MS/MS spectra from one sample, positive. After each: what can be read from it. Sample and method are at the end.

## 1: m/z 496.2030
115.035, 14
137.060, 11 <C8H9O2+>
163.060, 12 <C6H11O5+>
167.076, 13
170.053, 12
182.056, 12
185.079, 100 <C9H13O4+>
197.080, 15 <C10H13O4+>
202.820, 12
208.088, 11
209.082, 38 <C11H13O4+>
221.082, 11 <C12H13O4+>
227.096, 25
243.052, 11 <C10H11O7+>
248.073, 12 <C16H10NO2+>
251.125, 19
270.142, 11
275.100, 12
281.097, 21
282.097, 16
286.122, 12
297.130, 25 <C15H21O6+ loss of C5H13NO7>
297.163, 13
299.113, 13 <C14H19O7+ loss of C6H15NO6>
303.036, 13
307.144, 13
311.065, 11
311.116, 15
312.004, 12
317.120, 39 <C14H21O8+ loss of C6H13NO5>
325.078, 14 <C11H17O11+ loss of C9H17NO2>
329.131, 12
333.063, 13 <C9H17O13+ loss of C11H17N>
347.139, 11
440.166, 11
473.099, 14
Assignment: The ion is C20H34NO13+. Confidence 0.94. tR 135 s.

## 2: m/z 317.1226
91.049, 7
133.048, 8 <C5H9O4+ loss of C9H12O4>
149.061, 8 <C9H9O2+ loss of C5H12O6>
161.060, 6 <C10H9O2+ loss of C4H12O6>
163.039, 11 <C9H7O3+ loss of C5H14O5>
167.071, 16 <C9H11O3+ loss of C5H10O5>
178.061, 20
179.035, 10
181.086, 11 <C10H13O3+ loss of C4H8O5>
182.056, 18
184.071, 10
185.080, 24 <C9H13O4+ loss of C5H8O4>
189.055, 9 <C11H9O3+ loss of C3H12O5>
194.057, 57
195.059, 18
197.079, 89 <C10H13O4+ loss of C4H8O4>
204.069, 7
208.071, 10
209.081, 100 <C11H13O4+ loss of C3H8O4>
210.088, 9
219.099, 6 <C13H15O3+ loss of CH6O5>
221.019, 6
227.091, 47 <C11H15O5+ loss of C3H6O3>
228.090, 12
232.077, 6
235.099, 24 <C13H15O4+ loss of CH6O4>
248.066, 6
251.090, 26 <C13H15O5+ loss of CH6O3>
253.101, 9
263.090, 38 <C14H15O5+ loss of 3 H2O>
264.097, 14
281.104, 61 <C14H17O6+ loss of 2 H2O>
282.104, 18
299.114, 13 <C14H19O7+ loss of H2O>
300.111, 7
317.122, 10 <precursor>
Assignment: The ion is C14H21O8+. Possibly formed in the source. Confidence 1.00. tR 137 s.

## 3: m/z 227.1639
91.051, 16
94.078, 15
98.069, 13
99.044, 20 <C5H7O2+ loss of C8H16O>
107.081, 19
108.097, 12
109.101, 100 <C8H13+ loss of C5H10O3>
110.115, 16
118.076, 18
121.087, 12 <C5H13O3+ loss of C8H10>
123.079, 20 <C8H11O+ loss of C5H12O2>
125.102, 14
127.076, 55 <C7H11O2+ loss of C6H12O>
127.112, 66 <C8H15O+ loss of C5H8O2>
129.055, 16 <C6H9O3+ loss of C7H14>
133.101, 29 <C10H13+ loss of C3H10O3>
135.081, 14
149.131, 20 <C11H17+ loss of C2H6O3>
151.117, 38
152.106, 18
153.091, 61 <C9H13O2+ loss of C4H10O>
156.035, 24
167.141, 16 <C11H19O+ loss of C2H4O2>
168.153, 17
169.120, 24
170.126, 13
171.112, 21
175.013, 15
183.139, 18 <C11H19O2+ loss of C2H4O>
191.142, 31 <C13H19O+ loss of 2 H2O>
194.054, 16
195.065, 15
209.119, 14
209.152, 61 <C13H21O2+ loss of H2O>
210.153, 17
227.164, 79 <precursor>
Assignment: The ion is C13H23O3+. Confidence 0.99. tR 177 s.

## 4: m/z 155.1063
85.027, 24 <C4H5O2+ loss of C5H10>
95.087, 23 <C7H11+ loss of C2H4O2>
109.103, 44 <C8H13+ loss of CH2O2>
119.138, 22
127.078, 13
131.969, 11
137.094, 12 <C9H13O+ loss of H2O>
141.049, 15
155.107, 100 <precursor>
Assignment: C9H15O2+; most likely C9H14O2 as [M+H]+. No structure assigned. Confidence 0.96. tR 226 s.
Candidates for C9H14O2 [M+H]+, with the chance of each: 0.32 5-pentyl-3H-furan-2-one, CCCCCC1=CCC(=O)O1; 0.04 (2-Hydroxymethyl-cyclohexyl)-acetic acid lactone, O=C1CC2CCCCC2CO1; 0.04 1-methylspiro[2.4]heptane-2-carboxylic acid, CC1C(C(=O)O)C12CCCC2; 0.60 something else

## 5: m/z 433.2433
97.100, 9 <C7H13+>
98.107, 3
125.096, 8 <C8H13O+>
126.103, 4
137.094, 3
153.090, 3
171.100, 13
189.111, 17 <C9H17O4+>
190.120, 5
213.108, 5
219.116, 3
227.127, 100 <C12H19O4+>
228.129, 18
229.135, 4
236.161, 4
241.146, 3
245.137, 47 <C12H21O5+ loss of C9H16O4>
246.139, 10
255.170, 3
266.133, 3
281.160, 3
294.980, 3
340.389, 3
397.221, 23 <C21H33O7+ loss of 2 H2O>
398.224, 12
415.143, 4
415.232, 87 <C21H35O8+ loss of H2O>
416.179, 4
416.233, 30
417.231, 4
431.670, 3
433.250, 12
Assignment: Ion formula probably C21H37O9+. tR 261 s.

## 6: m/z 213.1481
95.086, 9 <C7H11+ loss of C5H10O3>
107.085, 9 <C8H11+ loss of C4H10O3>
109.100, 23 <C8H13+ loss of C4H8O3>
111.080, 9 <C7H11O+ loss of C5H10O2>
123.118, 11 <C9H15+ loss of C3H6O3>
125.096, 8 <C8H13O+ loss of C4H8O2>
137.057, 11
139.074, 30 <C8H11O2+ loss of C4H10O>
149.118, 9 <C7H17O3+ loss of C5H4>
149.133, 9 <C11H17+ loss of CH2O2 + H2O>
151.149, 24 <C11H19+ loss of CH2O3>
153.087, 7
167.143, 17 <C11H19O+ loss of CH2O2>
167.927, 3
186.135, 7
187.134, 9 <C10H19O3+ loss of C2H2>
189.172, 13
195.138, 100 <C12H19O2+ loss of H2O>
196.095, 7
196.125, 11
196.141, 11
197.148, 7
Assignment: The ion is C12H21O3+. Confidence 1.00. tR 292 s.

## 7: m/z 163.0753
91.061, 12
105.034, 63 <C7H5O+ loss of C3H6O>
105.067, 12
163.076, 100 <precursor>
Assignment: The ion is C10H11O2+. Possibly formed in the source. Confidence 0.95. tR 363 s.

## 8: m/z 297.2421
79.086, 11
83.085, 16 <C6H11+>
94.076, 14
95.091, 19
97.102, 12 <C7H13+>
107.087, 11 <C8H11+ loss of C10H22O3>
109.103, 23 <C8H13+ loss of C10H20O3>
121.104, 14
123.101, 12
123.117, 36 <C9H15+ loss of C9H18O3>
127.113, 31 <C8H15O+ loss of C10H18O2>
128.117, 15
137.131, 15 <C10H17+ loss of C8H16O3>
139.148, 15 <C10H19+ loss of C8H14O3>
149.131, 14 <C11H17+ loss of C7H16O3>
150.129, 16
151.149, 11 <C11H19+ loss of C7H14O3>
152.117, 17
153.130, 27
165.135, 11
168.153, 17
169.094, 12
169.122, 81 <C10H17O2+ loss of C8H16O>
177.058, 12
181.120, 11
187.110, 16
228.062, 12
237.223, 11 <C16H29O+ loss of C2H4O2>
243.209, 18 <C18H27+ loss of 3 H2O>
245.067, 13
245.168, 16
251.236, 21 <C17H31O+ loss of CH2O2>
261.221, 12 <C18H29O+ loss of 2 H2O>
277.216, 19
279.232, 100 <C18H31O2+ loss of H2O>
280.234, 25
Assignment: The ion is C18H33O3+. Confidence 0.99. tR 381 s.

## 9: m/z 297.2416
81.071, 16 <C6H9+>
83.086, 16 <C6H11+>
85.106, 20
93.069, 27 <C7H9+>
95.087, 20 <C7H11+>
96.090, 15
97.062, 15
97.105, 17
109.106, 15
121.100, 26 <C9H13+ loss of C9H20O3>
123.119, 13
124.139, 14
125.133, 13 <C9H17+ loss of C9H16O3>
127.110, 16 <C8H15O+ loss of C10H18O2>
137.131, 17 <C10H17+ loss of C8H16O3>
138.139, 13
163.147, 18 <C12H19+ loss of C6H14O3>
167.108, 14 <C10H15O2+ loss of C8H18O>
167.129, 17
169.120, 15
173.129, 13
181.122, 14 <C11H17O2+ loss of C7H16O>
189.123, 15
191.174, 13
196.180, 13
199.170, 19 <C12H23O2+ loss of C6H10O>
232.216, 15
233.226, 100 <C17H29+ loss of CH2O2 + H2O>
234.162, 13
243.211, 35 <C18H27+ loss of 3 H2O>
248.102, 13
251.195, 13
261.218, 18
278.906, 18
279.232, 30 <C18H31O2+ loss of H2O>
295.222, 13
Assignment: The ion is C18H33O3+. Confidence 0.97. tR 389 s.

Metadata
Source given for the study: Homo sapiens
Instrument: maXis
Method: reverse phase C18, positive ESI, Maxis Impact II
Time: Week 8
Material: shirt swab
Data set: Lululemon clothes study
Repository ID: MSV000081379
